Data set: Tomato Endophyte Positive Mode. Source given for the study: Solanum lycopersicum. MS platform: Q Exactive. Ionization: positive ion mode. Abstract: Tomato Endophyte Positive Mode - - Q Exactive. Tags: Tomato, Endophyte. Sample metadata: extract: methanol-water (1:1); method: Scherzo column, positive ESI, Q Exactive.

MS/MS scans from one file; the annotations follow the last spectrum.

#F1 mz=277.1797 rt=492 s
79.0546 | 29 C6H7+ (C11H18O3 lost); 81.0702 | 17 C6H9+ (C11H16O3 lost);
83.0494 | 100 C5H7O+ (C12H18O2 lost); 86.0967 | 13;
91.0544 | 10 C7H7+ (C10H18O3 lost); 93.0701 | 37 C7H9+ (C10H16O3 lost);
95.0857 | 34 C7H11+ (C10H14O3 lost); 97.0649 | 10 C6H9O+ (C11H16O2 lost);
104.0531 | 11; 120.0810 | 12;
121.1014 | 28 C9H13+ (C8H12O3 lost); 125.0599 | 82 C7H9O2+ (C10H16O lost);
133.1015 | 9 C10H13+ (C7H12O3 lost); 151.0758 | 29 C9H11O2+ (C8H14O lost);
161.0965 | 17 C11H13O+ (C6H12O2 lost); 177.0914 | 18 C11H13O2+ (C6H12O lost);
259.1696 | 38 C17H23O2+ (H2O lost); 277.1797 | 19 C17H25O3+ precursor
#F2 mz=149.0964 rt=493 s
79.0545 | 6 C6H7+ (C4H6O lost); 91.0544 | 24 C7H7+ (C3H6O lost);
93.0701 | 15 C7H9+ (C3H4O lost); 95.0493 | 3 C6H7O+ (C4H6 lost);
103.0544 | 3 C8H7+ (C2H6O lost); 105.0701 | 19 C8H9+ (C2H4O lost);
107.0857 | 3 C8H11+ (C2H2O lost); 109.0651 | 4 C7H9O+ (C3H4 lost);
115.0546 | 3 C9H7+ (CH6O lost); 116.0622 | 8 C9H8+•;
119.0857 | 4 C9H11+ (CH2O lost); 121.0651 | 13 C8H9O+ (C2H4 lost);
121.1014 | 31 C9H13+ (CO lost); 123.0806 | 6 C8H11O+ (C2H2 lost);
129.0701 | 4; 131.0858 | 21 C10H11+ (H2O lost);
147.0809 | 3; 149.0965 | 100 C10H13O+ precursor
#F3 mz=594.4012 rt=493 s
84.0811 | 16 C5H10N+; 85.0286 | 5 C4H5O2+;
91.0391 | 6 C3H7O3+; 97.0286 | 4;
107.0857 | 3; 112.0759 | 7 C6H10NO+;
131.0857 | 4; 145.1014 | 5 C11H13+;
147.1171 | 9 C11H15+; 159.1173 | 5 C12H15+;
161.1328 | 18 C12H17+; 173.1328 | 4;
255.2110 | 31 C19H27+; 273.2215 | 4;
435.2750 | 13 C25H39O6+ (C8H17NO2 lost); 576.3908 | 100 C33H54NO7+ (H2O lost);
577.3776 | 5; 594.4012 | 19 C33H56NO8+ precursor
#F4 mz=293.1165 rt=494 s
72.0448 | 7 C3H6NO+; 78.0375 | 20 C2H8NS+;
85.0286 | 13 C4H5O2+; 99.0442 | 10 C5H7O2+ (C6H14N2O3S lost);
102.0374 | 38 C4H8NS+ (C7H13NO5 lost); 103.0392 | 27 C4H7O3+ (C7H14N2O2S lost);
120.0481 | 9 C4H10NOS+ (C7H11NO4 lost); 126.0552 | 33 C6H8NO2+ (C5H13NO3S lost);
127.0392 | 13 C6H7O3+ (C5H14N2O2S lost); 131.0639 | 23 C5H11N2S+ (C6H10O5 lost);
132.0480 | 18 C5H10NOS+ (C6H11NO4 lost); 149.0746 | 100 C5H13N2OS+ (C6H8O4 lost);
175.0539 | 6 C6H11N2O2S+ (C5H10O3 lost); 180.0659 | 28 C9H10NO3+ (C2H11NO2S lost);
198.0763 | 9 C9H12NO4+ (C2H9NOS lost); 216.0875 | 5 C9H14NO5+ (C2H7NS lost);
231.1164 | 8 C10H19N2O2S+ (CH2O3 lost); 293.1165 | 78 C11H21N2O5S+ precursor
#F5 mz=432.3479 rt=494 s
84.0811 | 13 C5H10N+; 95.0858 | 3;
105.0700 | 2; 107.0857 | 3;
112.0759 | 7 C6H10NO+; 121.1013 | 3;
131.0857 | 3; 145.1015 | 3;
147.1171 | 5 C11H15+; 149.0965 | 3;
159.1172 | 4; 161.1329 | 28 C12H17+;
163.1121 | 3; 255.2111 | 15 C19H27+ (C8H19NO3 lost);
273.2215 | 34 C19H29O+ (C8H17NO2 lost); 414.3375 | 100 C27H44NO2+ (H2O lost);
415.3209 | 4 C27H43O3+ (NH3 lost); 432.3481 | 22 C27H46NO3+ precursor

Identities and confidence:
F1 (277.1797): Level 4: C17H25O3+.
F2 (149.0964): Ion formula C10H13O+; adduct and structure open.
F3 (594.4012): C33H56NO8+; most likely C33H55NO8 as [M+H]+. No structure assigned. Class: Steroids and steroid derivatives. Confidence 0.97.
Structure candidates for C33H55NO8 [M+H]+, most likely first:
CC1CNC2(OC3CC4C5CCC6CC(OC7OC(CO)C(O)C(O)C7O)CCC6(C)C5CCC4(C)C3C2C)C(O)C1 (in silico): 0.12
none of these: 0.88
F4 (293.1165): Ion formula C11H21N2O5S+; adduct and structure open. Confidence 0.91.
F5 (432.3479): C27H46NO3+; most likely C27H45NO3 as [M+H]+. No structure assigned. Class: Steroids and steroid derivatives. Confidence 0.98.
Structure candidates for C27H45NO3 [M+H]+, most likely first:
CC1CNC2(OC3CC4C5CCC6CC(O)CCC6(C)C5CCC4(C)C3C2C)C(O)C1: 0.10
none of these: 0.90
